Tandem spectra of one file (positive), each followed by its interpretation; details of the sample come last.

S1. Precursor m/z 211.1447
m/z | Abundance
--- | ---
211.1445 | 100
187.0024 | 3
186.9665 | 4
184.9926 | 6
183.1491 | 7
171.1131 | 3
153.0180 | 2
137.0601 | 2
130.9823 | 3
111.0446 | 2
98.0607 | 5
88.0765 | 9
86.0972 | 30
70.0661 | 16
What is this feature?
Fragments: 183.1491 C10H19N2O+, 88.0765 C4H10NO+, 86.0972 C5H12N+, 70.0661 C4H8N+. Likely formula C11H18N2O2 ([M+H]+, ion C11H19N2O2+). Likely class: Carboxylic acids and derivatives. Elutes at 0.0 min.
Ranked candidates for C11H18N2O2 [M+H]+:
- Cyclo(proline-leucine), CC(C)CC1NC(=O)C2CCCN2C1=O, p=15%
- other, p=85%

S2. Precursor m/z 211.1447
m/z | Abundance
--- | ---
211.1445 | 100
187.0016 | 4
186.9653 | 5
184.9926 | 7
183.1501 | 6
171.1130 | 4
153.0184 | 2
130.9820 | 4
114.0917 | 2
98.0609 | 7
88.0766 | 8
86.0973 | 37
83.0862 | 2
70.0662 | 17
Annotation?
Fragments: 98.0609 C5H8NO+, 88.0766 C4H10NO+, 86.0973 C5H12N+, 70.0662 C4H8N+. Likely formula C11H18N2O2 ([M+H]+, ion C11H19N2O2+). Likely class: Carboxylic acids and derivatives. Elutes at 0.7 min.
Ranked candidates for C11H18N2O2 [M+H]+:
- Cyclo(proline-leucine), CC(C)CC1NC(=O)C2CCCN2C1=O, p=15%
- other, p=85%

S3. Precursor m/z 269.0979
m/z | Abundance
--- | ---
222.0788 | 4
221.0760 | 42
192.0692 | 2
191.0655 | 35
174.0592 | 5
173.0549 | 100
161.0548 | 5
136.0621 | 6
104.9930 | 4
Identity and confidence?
No confident match or formula. Elutes at 1.4 min.

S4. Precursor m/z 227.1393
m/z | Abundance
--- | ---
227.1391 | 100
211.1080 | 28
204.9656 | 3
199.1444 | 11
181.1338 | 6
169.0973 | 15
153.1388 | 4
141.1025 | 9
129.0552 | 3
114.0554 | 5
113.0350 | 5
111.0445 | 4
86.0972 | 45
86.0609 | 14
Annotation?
Fragment formulas: 211.1080 C10H15N2O3+, 86.0972 C5H12N+. Composition C11H19N2O3+; not identified further. Likely class: Carboxylic acids and derivatives. Elutes at 2.4 min.

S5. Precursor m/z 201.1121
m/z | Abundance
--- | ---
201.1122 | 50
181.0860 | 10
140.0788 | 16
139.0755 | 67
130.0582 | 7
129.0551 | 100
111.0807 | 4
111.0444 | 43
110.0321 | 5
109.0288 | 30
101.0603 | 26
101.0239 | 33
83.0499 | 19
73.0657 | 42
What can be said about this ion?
Fragments: 139.0755 C8H11O2+, 129.0551 C6H9O3+, 111.0444 C6H7O2+, 109.0288 C6H5O2+, 101.0239 C4H5O3+, 73.0657 C4H9O+. Composition C10H17O4+; not identified further. Elutes at 2.6 min.
Ranked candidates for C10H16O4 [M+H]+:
- 1,6-dioxacyclododecane-7,12-dione, O=C1CCCCC(=O)OCCCCO1, p=10%
- other, p=90%

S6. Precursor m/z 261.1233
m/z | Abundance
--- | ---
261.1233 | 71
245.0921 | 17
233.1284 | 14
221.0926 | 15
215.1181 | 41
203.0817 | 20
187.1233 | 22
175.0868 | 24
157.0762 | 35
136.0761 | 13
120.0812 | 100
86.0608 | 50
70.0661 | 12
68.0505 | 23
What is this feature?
Assigned ions: 215.1181 C13H15N2O+, 120.0812 C8H10N+, 86.0608 C4H8NO+. Ion formula probably C14H17N2O3+. Elutes at 2.6 min.

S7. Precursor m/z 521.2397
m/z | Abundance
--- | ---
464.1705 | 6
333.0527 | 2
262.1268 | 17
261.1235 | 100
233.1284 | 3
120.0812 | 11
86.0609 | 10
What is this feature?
Composition C28H33N4O6+; not identified further. Likely class: Carboxylic acids and derivatives. Elutes at 3.1 min.

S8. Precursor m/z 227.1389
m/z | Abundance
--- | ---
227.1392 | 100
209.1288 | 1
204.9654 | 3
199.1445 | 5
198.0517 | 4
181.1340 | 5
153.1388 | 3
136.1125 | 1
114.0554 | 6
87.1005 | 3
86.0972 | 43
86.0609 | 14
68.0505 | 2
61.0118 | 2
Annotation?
Peaks explained: 199.1445 C10H19N2O2+, 181.1340 C10H17N2O+, 153.1388 C9H17N2+, 114.0554 C5H8NO2+, 86.0972 C5H12N+, 86.0609 C4H8NO+. Composition C11H19N2O3+; not identified further. Likely class: Carboxylic acids and derivatives. Elutes at 3.1 min.

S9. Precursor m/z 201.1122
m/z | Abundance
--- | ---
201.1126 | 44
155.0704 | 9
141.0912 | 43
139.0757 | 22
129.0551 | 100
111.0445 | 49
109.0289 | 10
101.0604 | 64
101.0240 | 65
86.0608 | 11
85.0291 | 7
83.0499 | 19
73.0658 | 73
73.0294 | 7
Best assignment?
Main product ions: 141.0912 C8H13O2+, 129.0551 C6H9O3+, 111.0445 C6H7O2+, 101.0604 C5H9O2+, 101.0240 C4H5O3+, 73.0658 C4H9O+. Composition C10H17O4+; not identified further. Elutes at 3.1 min.

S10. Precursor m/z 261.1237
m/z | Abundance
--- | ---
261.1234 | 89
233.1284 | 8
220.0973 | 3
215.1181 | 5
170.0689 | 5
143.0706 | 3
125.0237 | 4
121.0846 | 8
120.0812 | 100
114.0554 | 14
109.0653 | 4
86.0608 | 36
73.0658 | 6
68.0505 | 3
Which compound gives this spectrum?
Fragment formulas: 120.0812 C8H10N+, 86.0608 C4H8NO+. Likely formula C14H16N2O3 ([M+H]+, ion C14H17N2O3+). Likely class: Carboxylic acids and derivatives. Elutes at 3.5 min.
Ranked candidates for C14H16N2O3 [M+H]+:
- cyclo(Phe-4-Hyp), O=C1C(Cc2ccccc2)N=C(O)C2CC(O)CN12, p=21%
- cyclo(-L-Phe-D-6-Hyp), O=C1C(Cc2ccccc2)N=C(O)C2(O)CCCN12, p=16%
- other, p=63%

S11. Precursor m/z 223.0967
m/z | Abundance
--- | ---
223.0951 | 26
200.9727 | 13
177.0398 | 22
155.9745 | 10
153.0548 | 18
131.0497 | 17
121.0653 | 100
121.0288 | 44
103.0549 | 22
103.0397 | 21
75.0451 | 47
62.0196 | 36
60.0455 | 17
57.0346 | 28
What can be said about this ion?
Peaks explained: 121.0653 C8H9O+, 121.0288 C7H5O2+, 75.0451 C3H7O2+, 57.0346 C3H5O+. Likely formula C12H14O4 ([M+H]+, ion C12H15O4+). Elutes at 3.6 min.
Ranked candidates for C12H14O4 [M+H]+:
- CCC(=O)OCC1COc2ccccc2O1 (in silico), p=7%
- 2-[[2-(oxiran-2-ylmethoxy)phenoxy]methyl]oxirane, c1ccc(OCC2CO2)c(OCC2CO2)c1, p=5%
- other, p=88%

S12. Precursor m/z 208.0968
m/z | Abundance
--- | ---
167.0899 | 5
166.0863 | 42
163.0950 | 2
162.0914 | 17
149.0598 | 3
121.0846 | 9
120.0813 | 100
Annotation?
Main product ions: 166.0863 C9H12NO2+, 120.0813 C8H10N+. Neutral formula C11H13NO3 ([M+H]+); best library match N-acetylphenylalanine, SMILES CC(=O)NC(Cc1ccccc1)C(=O)O. Elutes at 4.2 min.

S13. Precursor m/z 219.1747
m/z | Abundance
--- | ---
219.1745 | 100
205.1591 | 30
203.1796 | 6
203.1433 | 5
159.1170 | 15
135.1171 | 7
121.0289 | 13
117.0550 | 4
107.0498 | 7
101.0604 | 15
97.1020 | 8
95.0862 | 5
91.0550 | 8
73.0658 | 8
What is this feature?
Peaks explained: 205.1591 C14H21O+, 159.1170 C12H15+. Composition C15H23O+; not identified further. Elutes at 5.2 min.
Ranked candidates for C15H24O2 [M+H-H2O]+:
- 2,6-di-tert-butyl-4-methoxyphenol, COc1cc(C(C)(C)C)c(O)c(C(C)(C)C)c1, p=12%
- 3,5-Di-tert-butyl-4-hydroxybenzyl alcohol, CC(C)(C)c1cc(CO)cc(C(C)(C)C)c1O, p=10%
- other, p=78%

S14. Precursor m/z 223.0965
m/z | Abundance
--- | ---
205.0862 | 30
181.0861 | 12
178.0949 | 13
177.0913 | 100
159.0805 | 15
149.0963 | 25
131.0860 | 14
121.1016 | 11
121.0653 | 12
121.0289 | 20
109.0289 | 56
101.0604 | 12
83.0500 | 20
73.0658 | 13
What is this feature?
Fragments: 205.0862 C12H13O3+, 177.0913 C11H13O2+, 149.0963 C10H13O+, 121.0289 C7H5O2+, 109.0289 C6H5O2+, 83.0500 C5H7O+. Composition C12H15O4+; not identified further. Elutes at 6.3 min.

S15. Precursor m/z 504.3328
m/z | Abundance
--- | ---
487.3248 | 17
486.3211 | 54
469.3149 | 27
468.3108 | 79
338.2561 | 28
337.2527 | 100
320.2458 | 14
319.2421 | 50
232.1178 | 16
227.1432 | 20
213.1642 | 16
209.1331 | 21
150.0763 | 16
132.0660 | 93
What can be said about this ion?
Fragment formulas: 486.3211 C29H44NO5+, 468.3108 C29H42NO4+, 337.2527 C24H33O+, 132.0660 C5H10NO3+. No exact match. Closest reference: Ser-CA, CC(CCC(=O)NC(CO)C(=O)O)C1CCC2C3C(O)CC4CC(O)CCC4(C)C3CC(O)C12C ([M+H-H2O]+ 478.3163), shifted by +26.0157 (+C2H2). That gives C29H46NO6+. Probably C2H2 more (two carbons and a double bond); the site is not known. The formula is firmer than the structure. Elutes at 6.7 min.

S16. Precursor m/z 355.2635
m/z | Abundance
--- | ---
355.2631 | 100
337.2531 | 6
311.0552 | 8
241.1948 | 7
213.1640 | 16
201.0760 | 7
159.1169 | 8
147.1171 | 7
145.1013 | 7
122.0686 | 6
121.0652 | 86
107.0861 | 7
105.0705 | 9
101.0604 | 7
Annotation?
Fragments: 213.1640 C16H21+, 159.1169 C12H15+, 121.0652 C8H9O+, 107.0861 C8H11+, 105.0705 C8H9+, 101.0604 C5H9O2+. Ion formula probably C24H35O2+. Elutes at 6.8 min.

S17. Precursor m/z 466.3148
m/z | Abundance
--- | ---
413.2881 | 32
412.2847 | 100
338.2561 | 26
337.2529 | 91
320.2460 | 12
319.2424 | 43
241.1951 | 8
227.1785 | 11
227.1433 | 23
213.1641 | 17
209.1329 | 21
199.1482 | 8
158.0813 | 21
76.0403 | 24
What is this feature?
Fragments: 412.2847 C26H38NO3+, 337.2529 C24H33O+, 319.2424 C24H31+. [M+H]+ of C26H43NO6. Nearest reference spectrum glycocholic acid, CC(CCC(=O)NCC(=O)O)C1CCC2C3C(O)CC4CC(O)CCC4(C)C3CC(O)C12C; the fit is partial, so an isomer is as likely. Class: Steroids and steroid derivatives. Elutes at 7.3 min.

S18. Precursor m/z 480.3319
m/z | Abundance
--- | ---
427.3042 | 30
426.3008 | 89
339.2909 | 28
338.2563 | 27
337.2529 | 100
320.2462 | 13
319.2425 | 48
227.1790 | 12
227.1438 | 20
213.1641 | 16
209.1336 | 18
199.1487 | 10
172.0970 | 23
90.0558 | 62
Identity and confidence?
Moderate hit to Ala-CA, CC(NC(=O)CCC(C)C1CCC2C3C(O)CC4CC(O)CCC4(C)C3CC(O)C12C)C(=O)O; C27H45NO6 as [M+H]+. The formula is firmer than the structure. Elutes at 7.6 min.

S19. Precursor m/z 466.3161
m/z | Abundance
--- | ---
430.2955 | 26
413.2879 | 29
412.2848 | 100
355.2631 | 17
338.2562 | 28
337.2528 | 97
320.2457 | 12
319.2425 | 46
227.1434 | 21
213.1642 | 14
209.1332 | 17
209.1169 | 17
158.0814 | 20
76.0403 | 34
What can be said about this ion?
Peaks explained: 412.2848 C26H38NO3+, 337.2528 C24H33O+, 319.2425 C24H31+, 76.0403 C2H6NO2+. Formula C26H43NO6, ion [M+H]+. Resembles glycocholic acid (CC(CCC(=O)NCC(=O)O)C1CCC2C3C(O)CC4CC(O)CCC4(C)C3CC(O)C12C) but not peak for peak; possibly an isomer. The spectrum does not separate it from glycohyocholic acid (CC(CCC(=O)NCC(=O)O)C1CCC2C3C(O)C(O)C4CC(O)CCC4(C)C3CCC12C). Belongs to Lipids and lipid-like molecules > Steroids and steroid derivatives. Elutes at 8.2 min.

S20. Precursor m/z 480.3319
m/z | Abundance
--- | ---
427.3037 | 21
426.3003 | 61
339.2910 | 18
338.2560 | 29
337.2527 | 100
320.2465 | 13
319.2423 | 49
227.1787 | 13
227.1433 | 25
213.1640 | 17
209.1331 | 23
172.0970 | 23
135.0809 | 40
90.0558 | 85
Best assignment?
Main product ions: 426.3003 C27H40NO3+, 337.2527 C24H33O+, 319.2423 C24H31+, 227.1433 C16H19O+, 209.1331 C16H17+, 90.0558 C3H8NO2+. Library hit: Ala-CA; C27H45NO6; [M+H]+; CC(NC(=O)CCC(C)C1CCC2C3C(O)CC4CC(O)CCC4(C)C3CC(O)C12C)C(=O)O. Elutes at 8.4 min.

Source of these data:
Species: Fusarium fujikuroi
MS platform: Q Exactive
Sample: material: culture extract; treatment: unconditioned medium control; medium: low-nitrogen ICI medium (6 mM NH4NO3)
Data set: Fusarium
Repository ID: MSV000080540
